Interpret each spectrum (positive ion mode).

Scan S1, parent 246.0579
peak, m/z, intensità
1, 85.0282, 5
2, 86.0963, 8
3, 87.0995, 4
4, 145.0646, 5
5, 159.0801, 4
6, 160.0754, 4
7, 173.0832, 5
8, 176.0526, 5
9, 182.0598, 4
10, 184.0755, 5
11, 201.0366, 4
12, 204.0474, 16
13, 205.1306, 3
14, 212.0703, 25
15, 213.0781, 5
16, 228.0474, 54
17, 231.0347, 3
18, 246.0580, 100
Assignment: Likely formula C13H11NO2S ([M+H]+, ion C13H12NO2S+). Retention time: 2.7 min.
Assigned peaks: 85.0282 = C4H5O2+ | 145.0646 = C10H9O+ | 159.0801 = C11H11O+ loss of C2HNOS | 160.0754 = C10H10NO+ loss of C3H2OS | 176.0526 = C10H10NS+ loss of C3H2O2 | 182.0598 = C12H8NO+ loss of CH4OS | 184.0755 = C12H10NO+ loss of CH2OS | 201.0366 = C12H9OS+ loss of CH3NO | 204.0474 = C11H10NOS+ loss of C2H2O | 212.0703 = C13H10NO2+ loss of H2S | 228.0474 = C13H10NOS+ loss of H2O | 246.0580 = precursor

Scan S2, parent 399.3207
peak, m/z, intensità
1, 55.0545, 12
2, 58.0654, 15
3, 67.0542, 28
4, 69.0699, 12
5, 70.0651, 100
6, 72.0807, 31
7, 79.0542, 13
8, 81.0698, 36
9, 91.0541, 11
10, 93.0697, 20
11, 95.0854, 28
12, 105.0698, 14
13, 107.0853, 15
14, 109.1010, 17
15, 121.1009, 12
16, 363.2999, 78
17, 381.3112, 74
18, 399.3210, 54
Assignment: Likely formula C22H42N2O4 ([M+H]+, ion C22H43N2O4+). Retention time: 2.7 min.
Assigned peaks: 55.0545 = C4H7+ | 58.0654 = C3H8N+ | 67.0542 = C5H7+ | 69.0699 = C5H9+ | 70.0651 = C4H8N+ | 72.0807 = C4H10N+ | 79.0542 = C6H7+ | 81.0698 = C6H9+ | 91.0541 = C7H7+ | 93.0697 = C7H9+ | 95.0854 = C7H11+ | 105.0698 = C8H9+ | 107.0853 = C8H11+ | 109.1010 = C8H13+ | 121.1009 = C9H13+ | 363.2999 = C22H39N2O2+ loss of 2 H2O | 381.3112 = C22H41N2O3+ loss of H2O | 399.3210 = precursor

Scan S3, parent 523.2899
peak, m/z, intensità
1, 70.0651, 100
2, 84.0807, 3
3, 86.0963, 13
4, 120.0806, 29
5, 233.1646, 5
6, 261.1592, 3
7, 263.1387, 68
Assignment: The ion is C29H39N4O5+. Retention time: 2.6 min.
Assigned peaks: 70.0651 = C4H8N+ | 86.0963 = C5H12N+ | 120.0806 = C8H10N+ | 233.1646 = C14H21N2O+ | 263.1387 = C14H19N2O3+

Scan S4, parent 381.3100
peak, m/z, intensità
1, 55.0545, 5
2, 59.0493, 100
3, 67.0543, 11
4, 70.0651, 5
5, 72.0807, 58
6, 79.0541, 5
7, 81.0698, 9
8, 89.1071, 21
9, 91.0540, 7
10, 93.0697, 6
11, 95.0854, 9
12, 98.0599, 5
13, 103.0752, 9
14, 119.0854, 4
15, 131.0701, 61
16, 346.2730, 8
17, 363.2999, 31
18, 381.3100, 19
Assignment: Ion formula probably C22H41N2O3+. Retention time: 2.7 min.
Assigned peaks: 55.0545 = C4H7+ | 59.0493 = C3H7O+ | 67.0543 = C5H7+ | 70.0651 = C4H8N+ | 72.0807 = C4H10N+ | 79.0541 = C6H7+ | 81.0698 = C6H9+ | 89.1071 = C4H13N2+ | 91.0540 = C7H7+ | 93.0697 = C7H9+ | 95.0854 = C7H11+ | 98.0599 = C5H8NO+ | 103.0752 = C5H11O2+ | 131.0701 = C6H11O3+ | 346.2730 = C22H36NO2+ loss of H2O + NH3 | 363.2999 = C22H39N2O2+ loss of H2O | 381.3100 = precursor

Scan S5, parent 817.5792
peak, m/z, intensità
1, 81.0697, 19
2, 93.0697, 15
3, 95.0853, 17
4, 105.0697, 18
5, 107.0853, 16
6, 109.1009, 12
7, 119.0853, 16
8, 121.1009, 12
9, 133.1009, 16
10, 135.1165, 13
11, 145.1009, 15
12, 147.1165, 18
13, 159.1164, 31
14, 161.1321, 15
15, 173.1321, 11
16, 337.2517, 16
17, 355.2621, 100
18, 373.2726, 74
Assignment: The ion is C48H81O10+. Likely class: Steroids and steroid derivatives. Retention time: 2.7 min.
Chance of each structure for C24H40O5 [2M+H]+: Muricholic acid, CC(CCC(=O)O)C1CCC2C3C(O)C(O)C4CC(O)CCC4(C)C3CCC12C (0.30) | 3a,4b,7a-trihydroxy-5b-cholanoic acid, CC(CCC(=O)O)C1CCC2C3C(O)CC4C(O)C(O)CCC4(C)C3CCC12C (0.03) | something else (0.67)
Assigned peaks: 81.0697 = C6H9+ | 93.0697 = C7H9+ | 95.0853 = C7H11+ | 105.0697 = C8H9+ | 107.0853 = C8H11+ | 109.1009 = C8H13+ | 119.0853 = C9H11+ | 121.1009 = C9H13+ | 133.1009 = C10H13+ | 135.1165 = C10H15+ | 145.1009 = C11H13+ | 147.1165 = C11H15+ | 159.1164 = C12H15+ | 161.1321 = C12H17+ | 173.1321 = C13H17+ | 337.2517 = C24H33O+ | 355.2621 = C24H35O2+ | 373.2726 = C24H37O3+

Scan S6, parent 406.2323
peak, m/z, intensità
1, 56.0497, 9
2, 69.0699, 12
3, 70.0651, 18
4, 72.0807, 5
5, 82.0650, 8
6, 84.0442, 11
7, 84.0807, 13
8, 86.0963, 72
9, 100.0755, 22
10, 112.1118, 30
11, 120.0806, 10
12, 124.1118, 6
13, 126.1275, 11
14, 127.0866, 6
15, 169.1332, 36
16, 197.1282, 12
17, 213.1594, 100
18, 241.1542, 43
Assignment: Likely formula C21H31N3O5 ([M+H]+, ion C21H32N3O5+). Retention time: 2.6 min.
Assigned peaks: 56.0497 = C3H6N+ | 69.0699 = C5H9+ | 70.0651 = C4H8N+ | 72.0807 = C4H10N+ | 82.0650 = C5H8N+ | 84.0442 = C4H6NO+ | 84.0807 = C5H10N+ | 86.0963 = C5H12N+ | 100.0755 = C5H10NO+ | 112.1118 = C7H14N+ | 120.0806 = C8H10N+ | 124.1118 = C8H14N+ | 126.1275 = C8H16N+ | 127.0866 = C6H11N2O+ | 169.1332 = C9H17N2O+ | 197.1282 = C10H17N2O2+ | 213.1594 = C11H21N2O2+ | 241.1542 = C12H21N2O3+

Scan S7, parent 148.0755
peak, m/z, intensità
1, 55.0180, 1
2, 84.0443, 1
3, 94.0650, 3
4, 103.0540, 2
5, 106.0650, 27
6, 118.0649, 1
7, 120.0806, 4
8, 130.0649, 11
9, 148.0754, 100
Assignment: Likely formula C9H9NO ([M+H]+, ion C9H10NO+). Retention time: 2.6 min.
Chance of each structure for C9H9NO [M+H]+: O=C1CCc2ccccc2N1 (0.49) | something else (0.51)
Assigned peaks: 84.0443 = C4H6NO+ loss of C5H4 | 94.0650 = C6H8N+ loss of C3H2O | 103.0540 = C8H7+ loss of CH3NO | 106.0650 = C7H8N+ loss of C2H2O | 120.0806 = C8H10N+ loss of CO | 130.0649 = C9H8N+ loss of H2O | 148.0754 = precursor

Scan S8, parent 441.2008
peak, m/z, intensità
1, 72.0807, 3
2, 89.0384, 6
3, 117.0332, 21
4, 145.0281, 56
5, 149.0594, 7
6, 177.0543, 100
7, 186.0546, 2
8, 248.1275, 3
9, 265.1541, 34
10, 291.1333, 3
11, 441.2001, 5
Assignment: Tentative: Diferuloyl putrescine (C24H28N2O6, [M+H]+), COc1cc(C=CC(=O)NCCCCNC(=O)C=Cc2ccc(O)c(OC)c2)ccc1O, or a close isomer. Compound class: Benzenoids > Phenols. Retention time: 2.6 min.
Assigned peaks: 117.0332 = C8H5O+ | 145.0281 = C9H5O2+ | 149.0594 = C9H9O2+ | 177.0543 = C10H9O3+ | 248.1275 = C14H18NO3+ | 265.1541 = C14H21N2O3+ | 291.1333 = C15H19N2O4+ | 441.2001 = precursor

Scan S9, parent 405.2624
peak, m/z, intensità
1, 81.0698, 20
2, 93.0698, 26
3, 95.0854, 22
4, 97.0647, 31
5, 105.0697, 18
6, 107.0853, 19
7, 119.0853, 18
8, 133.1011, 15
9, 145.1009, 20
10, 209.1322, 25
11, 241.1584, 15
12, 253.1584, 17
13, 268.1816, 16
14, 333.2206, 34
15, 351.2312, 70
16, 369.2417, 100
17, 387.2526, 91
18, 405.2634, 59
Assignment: Likely formula C24H36O5 ([M+H]+, ion C24H37O5+). Likely class: Steroids and steroid derivatives. Retention time: 2.7 min.
Chance of each structure for C24H36O5 [M+H]+: 12alpha-hydroxy-3,7-diketocholanic acid, CC(CCC(=O)O)C1CCC2C3C(=O)CC4CC(=O)CCC4(C)C3CC(O)C12C (0.15) | 3alpha,12alpha-Dihydroxy-6-oxo-5beta-chol-7-en-24-oic Acid, CC(CCC(=O)O)C1CCC2C3=CC(=O)C4CC(O)CCC4(C)C3CC(O)C21C (0.09) | 6,7-diketolithocholic acid, CC(CCC(=O)O)C1CCC2C3C(=O)C(=O)C4CC(O)CCC4(C)C3CCC12C (0.04) | 3alpha-Hydroxy-1,7-dioxo-5beta-cholan-24-oic Acid, CC(CCC(=O)O)C1CCC2C3C(=O)CC4CC(O)CC(=O)C4(C)C3CCC12C (0.04) | 2beta,3beta-Dihydroxy-6-oxo-5alpha-chol-7-en-24-oic acid, CC(CCC(=O)O)C1CCC2C3=CC(=O)C4CC(O)C(O)CC4(C)C3CCC21C (0.03) | something else (0.65)
Assigned peaks: 81.0698 = C6H9+ | 93.0698 = C7H9+ | 95.0854 = C7H11+ | 97.0647 = C6H9O+ | 105.0697 = C8H9+ | 107.0853 = C8H11+ | 119.0853 = C9H11+ | 133.1011 = C10H13+ | 145.1009 = C11H13+ | 209.1322 = C16H17+ | 241.1584 = C17H21O+ | 268.1816 = C19H24O+• | 333.2206 = C24H29O+ loss of H8O4 | 351.2312 = C24H31O2+ loss of 3 H2O | 369.2417 = C24H33O3+ loss of 2 H2O | 387.2526 = C24H35O4+ loss of H2O | 405.2634 = precursor

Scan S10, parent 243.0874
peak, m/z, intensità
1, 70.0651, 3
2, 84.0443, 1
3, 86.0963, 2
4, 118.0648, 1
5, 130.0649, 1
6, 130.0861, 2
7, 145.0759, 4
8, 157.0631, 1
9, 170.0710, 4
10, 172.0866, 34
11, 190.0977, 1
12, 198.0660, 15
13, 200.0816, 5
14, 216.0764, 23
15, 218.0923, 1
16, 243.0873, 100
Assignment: C12H10N4O2, seen as [M+H]+. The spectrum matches lumichrome, Cc1cc2nc3[nH]c(=O)[nH]c(=O)c3nc2cc1C (MSI level 2). Belongs to Organoheterocyclic compounds > Pteridines and derivatives. Retention time: 2.6 min.
Assigned peaks: 118.0648 = C8H8N+ | 130.0649 = C9H8N+ | 145.0759 = C9H9N2+ loss of C3H2N2O2 | 170.0710 = C10H8N3+ loss of C2H3NO2 | 172.0866 = C10H10N3+ loss of C2HNO2 | 198.0660 = C11H8N3O+ loss of CH3NO | 200.0816 = C11H10N3O+ loss of HNCO | 216.0764 = C11H10N3O2+ loss of HCN | 243.0873 = precursor

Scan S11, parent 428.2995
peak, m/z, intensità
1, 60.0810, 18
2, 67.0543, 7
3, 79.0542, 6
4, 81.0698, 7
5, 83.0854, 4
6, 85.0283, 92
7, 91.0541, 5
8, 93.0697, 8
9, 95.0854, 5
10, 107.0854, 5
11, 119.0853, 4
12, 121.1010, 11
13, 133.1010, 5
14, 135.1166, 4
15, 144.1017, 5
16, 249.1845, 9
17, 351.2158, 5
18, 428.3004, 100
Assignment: Fragments are those of a acylcarnitine. Mass fits CAR 16:2;O2, C23H41NO6, as [M+H]+. Only the carbons, unsaturation and extra oxygens of the chain are known. Retention time: 2.7 min.
Assigned peaks: 60.0810 = C3H10N+ | 67.0543 = C5H7+ | 79.0542 = C6H7+ | 81.0698 = C6H9+ | 83.0854 = C6H11+ | 85.0283 = C4H5O2+ | 91.0541 = C7H7+ | 93.0697 = C7H9+ | 95.0854 = C7H11+ | 107.0854 = C8H11+ | 119.0853 = C9H11+ | 121.1010 = C9H13+ | 133.1010 = C10H13+ | 135.1166 = C10H15+ | 144.1017 = C7H14NO2+ | 249.1845 = C16H25O2+ | 351.2158 = C20H31O5+ loss of C3H11NO | 428.3004 = precursor

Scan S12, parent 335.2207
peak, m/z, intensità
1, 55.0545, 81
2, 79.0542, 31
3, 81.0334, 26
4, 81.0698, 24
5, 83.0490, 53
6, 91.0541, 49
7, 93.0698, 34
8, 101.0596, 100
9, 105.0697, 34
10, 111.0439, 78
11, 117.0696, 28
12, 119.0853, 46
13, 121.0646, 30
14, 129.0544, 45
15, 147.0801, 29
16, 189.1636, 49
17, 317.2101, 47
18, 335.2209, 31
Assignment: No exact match. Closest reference: a known compound, CCC=CCC(O)C=CC1C(O)CC2OC(=CCCCC(=O)O)CC21 ([M+H]+ 351.2166), shifted by -15.9949 (-O). That gives C20H30O4 ([M+H]+). Treat the relationship as a lead only. Retention time: 2.6 min.
Assigned peaks: 55.0545 = C4H7+ | 79.0542 = C6H7+ | 81.0698 = C6H9+ | 83.0490 = C5H7O+ | 91.0541 = C7H7+ | 93.0698 = C7H9+ | 101.0596 = C5H9O2+ | 105.0697 = C8H9+ | 111.0439 = C6H7O2+ | 117.0696 = C9H9+ | 119.0853 = C9H11+ | 121.0646 = C8H9O+ | 129.0544 = C6H9O3+ | 147.0801 = C10H11O+ | 317.2101 = C20H29O3+ loss of H2O | 335.2209 = precursor

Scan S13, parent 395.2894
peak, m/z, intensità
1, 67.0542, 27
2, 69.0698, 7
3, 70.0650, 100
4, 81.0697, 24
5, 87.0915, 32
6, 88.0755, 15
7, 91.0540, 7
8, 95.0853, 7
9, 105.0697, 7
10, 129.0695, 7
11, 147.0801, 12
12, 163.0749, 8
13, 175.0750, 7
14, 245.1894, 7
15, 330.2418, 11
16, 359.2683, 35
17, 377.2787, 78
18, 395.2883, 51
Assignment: Likely formula C22H38N2O4 ([M+H]+, ion C22H39N2O4+). Retention time: 2.7 min.
Assigned peaks: 67.0542 = C5H7+ | 69.0698 = C5H9+ | 70.0650 = C4H8N+ | 81.0697 = C6H9+ | 87.0915 = C4H11N2+ | 88.0755 = C4H10NO+ | 91.0540 = C7H7+ | 95.0853 = C7H11+ | 105.0697 = C8H9+ | 129.0695 = C10H9+ | 147.0801 = C10H11O+ | 163.0749 = C10H11O2+ | 175.0750 = C11H11O2+ | 245.1894 = C17H25O+ | 330.2418 = C21H32NO2+ loss of CH7NO2 | 359.2683 = C22H35N2O2+ loss of 2 H2O | 377.2787 = C22H37N2O3+ loss of H2O | 395.2883 = precursor

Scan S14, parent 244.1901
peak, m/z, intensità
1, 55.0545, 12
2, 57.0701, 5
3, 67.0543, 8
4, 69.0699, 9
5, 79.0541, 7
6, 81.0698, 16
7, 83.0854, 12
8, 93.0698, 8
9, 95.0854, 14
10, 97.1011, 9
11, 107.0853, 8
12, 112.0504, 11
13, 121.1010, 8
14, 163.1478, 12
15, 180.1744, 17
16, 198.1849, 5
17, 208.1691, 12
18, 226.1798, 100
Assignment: Likely formula C13H25NO3 ([M+H]+, ion C13H26NO3+). Likely class: Fatty Acyls. Retention time: 2.7 min.
Chance of each structure for C13H25NO3 [M+H]+: 13-amino-13-oxotridecanoic acid, NC(=O)CCCCCCCCCCCC(=O)O (in silico) (0.21) | something else (0.79)
Assigned peaks: 55.0545 = C4H7+ | 57.0701 = C4H9+ | 67.0543 = C5H7+ | 69.0699 = C5H9+ | 79.0541 = C6H7+ | 81.0698 = C6H9+ | 83.0854 = C6H11+ | 93.0698 = C7H9+ | 95.0854 = C7H11+ | 97.1011 = C7H13+ | 107.0853 = C8H11+ | 121.1010 = C9H13+ | 163.1478 = C12H19+ loss of CH7NO3 | 180.1744 = C12H22N+ loss of CH2O2 + H2O | 198.1849 = C12H24NO+ loss of CH2O2 | 208.1691 = C13H22NO+ loss of 2 H2O | 226.1798 = C13H24NO2+ loss of H2O

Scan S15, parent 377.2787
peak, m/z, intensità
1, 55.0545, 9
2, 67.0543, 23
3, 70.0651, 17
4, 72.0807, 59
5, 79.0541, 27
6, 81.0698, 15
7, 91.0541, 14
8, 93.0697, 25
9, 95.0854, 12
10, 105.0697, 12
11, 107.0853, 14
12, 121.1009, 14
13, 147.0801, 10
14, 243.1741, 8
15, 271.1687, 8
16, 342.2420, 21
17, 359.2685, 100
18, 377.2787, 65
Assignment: The ion is C22H37N2O3+. Co-elutes with S13, which gives this ion as a fragment: possibly formed in the source. Retention time: 2.7 min.
Assigned peaks: 55.0545 = C4H7+ | 67.0543 = C5H7+ | 70.0651 = C4H8N+ | 72.0807 = C4H10N+ | 79.0541 = C6H7+ | 81.0698 = C6H9+ | 91.0541 = C7H7+ | 93.0697 = C7H9+ | 95.0854 = C7H11+ | 105.0697 = C8H9+ | 107.0853 = C8H11+ | 121.1009 = C9H13+ | 147.0801 = C10H11O+ | 243.1741 = C17H23O+ | 342.2420 = C22H32NO2+ loss of H2O + NH3 | 359.2685 = C22H35N2O2+ loss of H2O | 377.2787 = precursor

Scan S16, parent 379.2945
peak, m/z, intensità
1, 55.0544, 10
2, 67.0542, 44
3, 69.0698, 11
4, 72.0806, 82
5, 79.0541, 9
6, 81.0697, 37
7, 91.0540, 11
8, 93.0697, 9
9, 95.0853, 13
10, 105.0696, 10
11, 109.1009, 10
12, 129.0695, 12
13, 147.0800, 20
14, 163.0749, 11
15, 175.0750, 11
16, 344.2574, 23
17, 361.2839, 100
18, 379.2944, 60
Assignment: Likely formula C22H38N2O3 ([M+H]+, ion C22H39N2O3+). Retention time: 2.7 min.
Assigned peaks: 55.0544 = C4H7+ | 67.0542 = C5H7+ | 69.0698 = C5H9+ | 72.0806 = C4H10N+ | 79.0541 = C6H7+ | 81.0697 = C6H9+ | 91.0540 = C7H7+ | 93.0697 = C7H9+ | 95.0853 = C7H11+ | 105.0696 = C8H9+ | 109.1009 = C8H13+ | 129.0695 = C10H9+ | 147.0800 = C10H11O+ | 163.0749 = C10H11O2+ | 175.0750 = C11H11O2+ | 344.2574 = C22H34NO2+ loss of H2O + NH3 | 361.2839 = C22H37N2O2+ loss of H2O | 379.2944 = precursor

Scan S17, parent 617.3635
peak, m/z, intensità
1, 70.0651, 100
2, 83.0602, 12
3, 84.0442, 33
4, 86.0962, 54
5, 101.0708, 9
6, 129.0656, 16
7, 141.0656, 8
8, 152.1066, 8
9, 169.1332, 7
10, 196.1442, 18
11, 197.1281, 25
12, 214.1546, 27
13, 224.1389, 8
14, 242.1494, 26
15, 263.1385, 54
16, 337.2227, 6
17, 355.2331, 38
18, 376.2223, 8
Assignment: Likely formula C31H48N6O7 ([M+H]+, ion C31H49N6O7+). Retention time: 2.6 min.
Assigned peaks: 70.0651 = C4H8N+ | 83.0602 = C4H7N2+ | 84.0442 = C4H6NO+ | 86.0962 = C5H12N+ | 101.0708 = C4H9N2O+ | 129.0656 = C5H9N2O2+ | 141.0656 = C6H9N2O2+ | 152.1066 = C9H14NO+ | 169.1332 = C9H17N2O+ | 196.1442 = C10H18N3O+ | 197.1281 = C10H17N2O2+ | 214.1546 = C10H20N3O2+ | 224.1389 = C11H18N3O2+ | 242.1494 = C11H20N3O3+ | 263.1385 = C14H19N2O3+ | 355.2331 = C17H31N4O4+ | 376.2223 = C20H30N3O4+

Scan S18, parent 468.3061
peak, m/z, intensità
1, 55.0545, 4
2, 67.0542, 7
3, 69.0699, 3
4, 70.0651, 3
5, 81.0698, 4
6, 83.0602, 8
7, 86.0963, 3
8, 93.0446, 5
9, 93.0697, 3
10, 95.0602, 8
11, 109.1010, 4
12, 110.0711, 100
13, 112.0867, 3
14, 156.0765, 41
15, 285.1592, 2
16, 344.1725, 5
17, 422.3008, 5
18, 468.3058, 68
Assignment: Ion formula probably C24H42N3O6+. Retention time: 2.6 min.
Assigned peaks: 67.0542 = C5H7+ | 81.0698 = C6H9+ | 83.0602 = C4H7N2+ | 93.0446 = C5H5N2+ | 95.0602 = C5H7N2+ | 110.0711 = C5H8N3+ | 156.0765 = C6H10N3O2+ | 422.3008 = C23H40N3O4+ loss of CH2O2 | 468.3058 = precursor

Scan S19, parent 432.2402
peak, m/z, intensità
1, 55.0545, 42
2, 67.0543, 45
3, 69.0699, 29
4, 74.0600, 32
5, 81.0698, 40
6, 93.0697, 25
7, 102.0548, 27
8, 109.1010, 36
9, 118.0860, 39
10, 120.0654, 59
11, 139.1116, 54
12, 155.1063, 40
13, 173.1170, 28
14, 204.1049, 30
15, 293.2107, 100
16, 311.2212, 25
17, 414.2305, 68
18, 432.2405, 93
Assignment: Level 4: C21H37NO6S | [M+H]+. Retention time: 2.6 min.
Assigned peaks: 55.0545 = C4H7+ | 67.0543 = C5H7+ | 69.0699 = C5H9+ | 74.0600 = C3H8NO+ | 81.0698 = C6H9+ | 93.0697 = C7H9+ | 102.0548 = C4H8NO2+ | 109.1010 = C8H13+ | 118.0860 = C5H12NO2+ | 120.0654 = C4H10NO3+ | 139.1116 = C9H15O+ | 155.1063 = C9H15O2+ | 173.1170 = C9H17O3+ | 204.1049 = C9H18NO2S+ | 293.2107 = C18H29O3+ | 311.2212 = C18H31O4+ | 414.2305 = C21H36NO5S+ loss of H2O | 432.2405 = precursor

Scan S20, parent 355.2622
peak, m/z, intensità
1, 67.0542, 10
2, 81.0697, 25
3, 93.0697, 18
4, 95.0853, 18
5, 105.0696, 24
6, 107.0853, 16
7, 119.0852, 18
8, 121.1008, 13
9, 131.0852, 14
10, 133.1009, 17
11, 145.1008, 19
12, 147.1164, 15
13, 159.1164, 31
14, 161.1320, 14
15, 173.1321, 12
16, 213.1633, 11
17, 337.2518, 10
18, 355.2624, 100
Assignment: The ion is C24H35O2+. Possibly formed in the source. Retention time: 2.7 min.
Assigned peaks: 67.0542 = C5H7+ | 81.0697 = C6H9+ | 93.0697 = C7H9+ | 95.0853 = C7H11+ | 105.0696 = C8H9+ | 107.0853 = C8H11+ | 119.0852 = C9H11+ | 121.1008 = C9H13+ | 131.0852 = C10H11+ | 133.1009 = C10H13+ | 145.1008 = C11H13+ | 147.1164 = C11H15+ | 159.1164 = C12H15+ | 161.1320 = C12H17+ | 173.1321 = C13H17+ | 213.1633 = C16H21+ | 337.2518 = C24H33O+ loss of H2O | 355.2624 = precursor

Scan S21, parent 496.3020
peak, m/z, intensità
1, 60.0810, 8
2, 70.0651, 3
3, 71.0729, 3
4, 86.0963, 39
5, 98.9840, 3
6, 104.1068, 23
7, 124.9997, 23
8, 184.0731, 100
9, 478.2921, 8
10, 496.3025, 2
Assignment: Lipid PC 15:0 (C23H46NO8P, [M+H]+); chains and positions are not fixed. Retention time: 2.6 min.
Assigned peaks: 60.0810 = C3H10N+ | 86.0963 = C5H12N+ | 104.1068 = C5H14NO+ | 124.9997 = C2H6O4P+ | 184.0731 = C5H15NO4P+ | 478.2921 = C23H45NO7P+ loss of H2O | 496.3025 = precursor

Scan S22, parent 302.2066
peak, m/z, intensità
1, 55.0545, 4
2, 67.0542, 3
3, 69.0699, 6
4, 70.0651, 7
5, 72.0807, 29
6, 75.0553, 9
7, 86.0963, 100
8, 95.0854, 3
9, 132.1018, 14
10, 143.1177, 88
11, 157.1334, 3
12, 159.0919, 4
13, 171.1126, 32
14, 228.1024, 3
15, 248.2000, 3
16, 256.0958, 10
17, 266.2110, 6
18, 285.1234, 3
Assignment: Likely formula C14H27N3O4 ([M+H]+, ion C14H28N3O4+). Retention time: 2.6 min.
Chance of each structure for C14H27N3O4 [M+H]+: Gly-Ile-Ile, CCC(C)C(NC(=O)C(NC(=O)CN)C(C)CC)C(=O)O (0.17) | Gly-Leu-Ile, CCC(C)C(NC(=O)C(CC(C)C)NC(=O)CN)C(=O)O (0.05) | Gly-Ile-Leu, CCC(C)C(NC(=O)CN)C(=O)NC(CC(C)C)C(=O)O (0.04) | something else (0.74)
Assigned peaks: 69.0699 = C5H9+ | 70.0651 = C4H8N+ | 72.0807 = C4H10N+ | 75.0553 = C2H7N2O+ | 86.0963 = C5H12N+ | 132.1018 = C6H14NO2+ | 143.1177 = C7H15N2O+ | 159.0919 = C10H11N2+ | 171.1126 = C8H15N2O2+

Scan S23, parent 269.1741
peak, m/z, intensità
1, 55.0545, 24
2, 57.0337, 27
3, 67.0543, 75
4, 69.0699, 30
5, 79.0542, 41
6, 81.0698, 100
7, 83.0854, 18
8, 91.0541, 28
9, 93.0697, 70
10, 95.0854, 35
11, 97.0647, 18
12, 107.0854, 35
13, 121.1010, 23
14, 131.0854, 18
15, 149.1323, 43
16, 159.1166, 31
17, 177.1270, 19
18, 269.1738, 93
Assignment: The ion is C15H25O4+. Retention time: 2.7 min.
Assigned peaks: 55.0545 = C4H7+ | 57.0337 = C3H5O+ | 67.0543 = C5H7+ | 69.0699 = C5H9+ | 79.0542 = C6H7+ | 81.0698 = C6H9+ | 83.0854 = C6H11+ | 91.0541 = C7H7+ | 93.0697 = C7H9+ | 95.0854 = C7H11+ | 97.0647 = C6H9O+ | 107.0854 = C8H11+ | 121.1010 = C9H13+ | 131.0854 = C10H11+ | 149.1323 = C11H17+ | 159.1166 = C12H15+ | 177.1270 = C12H17O+ loss of C3H8O3 | 269.1738 = precursor

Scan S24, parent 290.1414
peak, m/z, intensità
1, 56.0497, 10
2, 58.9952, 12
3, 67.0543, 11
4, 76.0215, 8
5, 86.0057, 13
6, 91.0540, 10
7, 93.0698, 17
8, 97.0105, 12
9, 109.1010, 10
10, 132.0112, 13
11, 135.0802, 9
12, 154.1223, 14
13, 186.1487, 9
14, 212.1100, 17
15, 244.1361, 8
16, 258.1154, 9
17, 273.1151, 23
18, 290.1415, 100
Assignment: Likely formula C13H23NO4S ([M+H]+, ion C13H24NO4S+). Retention time: 2.6 min.
Chance of each structure for C13H23NO4S [M+H]+: COC(=O)CCCCCCCC1NC(C(=O)O)CS1 (in silico) (0.19) | something else (0.81)
Assigned peaks: 56.0497 = C3H6N+ | 58.9952 = C2H3S+ | 67.0543 = C5H7+ | 76.0215 = C2H6NS+ | 86.0057 = C3H4NS+ | 91.0540 = C7H7+ | 93.0698 = C7H9+ | 97.0105 = C5H5S+ | 109.1010 = C8H13+ | 132.0112 = C4H6NO2S+ | 135.0802 = C9H11O+ | 154.1223 = C9H16NO+ | 186.1487 = C10H20NO2+ | 212.1100 = C11H18NOS+ loss of C2H6O3 | 244.1361 = C12H22NO2S+ loss of CH2O2 | 258.1154 = C12H20NO3S+ loss of CH4O | 273.1151 = C13H21O4S+ loss of NH3 | 290.1415 = precursor

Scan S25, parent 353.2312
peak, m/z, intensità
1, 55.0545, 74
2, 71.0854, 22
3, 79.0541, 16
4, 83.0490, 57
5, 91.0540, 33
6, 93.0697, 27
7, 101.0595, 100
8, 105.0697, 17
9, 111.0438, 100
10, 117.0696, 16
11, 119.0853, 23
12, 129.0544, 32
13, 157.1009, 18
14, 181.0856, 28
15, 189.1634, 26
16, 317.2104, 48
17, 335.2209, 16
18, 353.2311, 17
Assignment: The ion is C20H33O5+. Retention time: 2.6 min.
Assigned peaks: 55.0545 = C4H7+ | 71.0854 = C5H11+ | 79.0541 = C6H7+ | 83.0490 = C5H7O+ | 91.0540 = C7H7+ | 93.0697 = C7H9+ | 101.0595 = C5H9O2+ | 105.0697 = C8H9+ | 111.0438 = C6H7O2+ | 117.0696 = C9H9+ | 119.0853 = C9H11+ | 129.0544 = C6H9O3+ | 157.1009 = C12H13+ | 181.0856 = C10H13O3+ | 189.1634 = C14H21+ | 317.2104 = C20H29O3+ loss of 2 H2O | 335.2209 = C20H31O4+ loss of H2O | 353.2311 = precursor

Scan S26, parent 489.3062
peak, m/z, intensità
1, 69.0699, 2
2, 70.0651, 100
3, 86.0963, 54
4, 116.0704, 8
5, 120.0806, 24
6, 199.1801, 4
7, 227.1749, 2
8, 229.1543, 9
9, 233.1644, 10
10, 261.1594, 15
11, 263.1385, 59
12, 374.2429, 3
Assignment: Likely formula C26H40N4O5 ([M+H]+, ion C26H41N4O5+). Likely class: Polypeptides. Retention time: 2.6 min.
Assigned peaks: 70.0651 = C4H8N+ | 86.0963 = C5H12N+ | 116.0704 = C5H10NO2+ | 120.0806 = C8H10N+ | 229.1543 = C11H21N2O3+ | 233.1644 = C14H21N2O+ | 261.1594 = C15H21N2O2+ | 263.1385 = C14H19N2O3+

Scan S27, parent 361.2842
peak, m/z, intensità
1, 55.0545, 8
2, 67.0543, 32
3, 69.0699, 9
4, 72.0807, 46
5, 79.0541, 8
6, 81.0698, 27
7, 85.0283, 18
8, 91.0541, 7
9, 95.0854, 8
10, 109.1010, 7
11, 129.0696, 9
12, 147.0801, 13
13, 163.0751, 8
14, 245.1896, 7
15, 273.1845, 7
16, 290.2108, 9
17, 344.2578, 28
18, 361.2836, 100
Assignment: Ion formula probably C22H37N2O2+. Retention time: 2.7 min.
Assigned peaks: 55.0545 = C4H7+ | 67.0543 = C5H7+ | 69.0699 = C5H9+ | 72.0807 = C4H10N+ | 79.0541 = C6H7+ | 81.0698 = C6H9+ | 85.0283 = C4H5O2+ | 91.0541 = C7H7+ | 95.0854 = C7H11+ | 109.1010 = C8H13+ | 129.0696 = C10H9+ | 147.0801 = C10H11O+ | 163.0751 = C10H11O2+ | 245.1896 = C17H25O+ | 273.1845 = C18H25O2+ loss of C4H12N2 | 290.2108 = C18H28NO2+ loss of C4H9N | 344.2578 = C22H34NO2+ loss of NH3 | 361.2836 = precursor

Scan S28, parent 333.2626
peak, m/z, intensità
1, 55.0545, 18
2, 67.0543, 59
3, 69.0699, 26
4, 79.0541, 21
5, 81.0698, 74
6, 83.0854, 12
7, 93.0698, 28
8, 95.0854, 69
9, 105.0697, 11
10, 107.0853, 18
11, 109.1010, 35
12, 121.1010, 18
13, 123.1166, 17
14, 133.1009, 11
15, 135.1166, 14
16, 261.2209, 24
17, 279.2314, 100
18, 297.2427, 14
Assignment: Likely formula C18H36O5 ([M+H]+, ion C18H37O5+). Likely class: Fatty Acyls. Retention time: 2.7 min.
Chance of each structure for C18H36O5 [M+H]+: CCCCCC(O)C(O)CC(O)CCCCCCCCC(=O)O (in silico) (0.05) | 9,10,13-trihydroxystearic acid, CCCCCC(O)CCC(O)C(O)CCCCCCCC(=O)O (0.04) | 9,12,13-trihydroxyoctadecanoic acid, CCCCCC(O)C(O)CCC(O)CCCCCCCC(=O)O (in silico) (0.03) | something else (0.88)
Assigned peaks: 55.0545 = C4H7+ | 67.0543 = C5H7+ | 69.0699 = C5H9+ | 79.0541 = C6H7+ | 81.0698 = C6H9+ | 83.0854 = C6H11+ | 93.0698 = C7H9+ | 95.0854 = C7H11+ | 105.0697 = C8H9+ | 107.0853 = C8H11+ | 109.1010 = C8H13+ | 121.1010 = C9H13+ | 123.1166 = C9H15+ | 133.1009 = C10H13+ | 135.1166 = C10H15+ | 261.2209 = C18H29O+ loss of H8O4 | 279.2314 = C18H31O2+ loss of 3 H2O | 297.2427 = C18H33O3+ loss of 2 H2O

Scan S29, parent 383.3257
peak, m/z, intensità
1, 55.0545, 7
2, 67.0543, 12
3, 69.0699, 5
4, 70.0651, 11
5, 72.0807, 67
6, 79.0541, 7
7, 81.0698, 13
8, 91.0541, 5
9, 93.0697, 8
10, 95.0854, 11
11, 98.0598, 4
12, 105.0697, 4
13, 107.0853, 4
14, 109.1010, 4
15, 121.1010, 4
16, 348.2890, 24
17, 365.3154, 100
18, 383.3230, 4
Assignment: Likely formula C22H42N2O3 ([M+H]+, ion C22H43N2O3+). Retention time: 2.7 min.
Assigned peaks: 55.0545 = C4H7+ | 67.0543 = C5H7+ | 69.0699 = C5H9+ | 70.0651 = C4H8N+ | 72.0807 = C4H10N+ | 79.0541 = C6H7+ | 81.0698 = C6H9+ | 91.0541 = C7H7+ | 93.0697 = C7H9+ | 95.0854 = C7H11+ | 98.0598 = C5H8NO+ | 105.0697 = C8H9+ | 107.0853 = C8H11+ | 109.1010 = C8H13+ | 121.1010 = C9H13+ | 348.2890 = C22H38NO2+ loss of H2O + NH3 | 365.3154 = C22H41N2O2+ loss of H2O | 383.3230 = precursor

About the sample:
Source: Mus musculus
MS platform: Q Exactive
Preparation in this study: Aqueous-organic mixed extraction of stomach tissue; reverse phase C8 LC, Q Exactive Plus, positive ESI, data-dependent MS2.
Time: 89 days
Method: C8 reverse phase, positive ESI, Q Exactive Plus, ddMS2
Health: Chagas disease (infected)
Material: stomach tissue
Stomach position: right
Title: Mice GIMap Stomach Positive
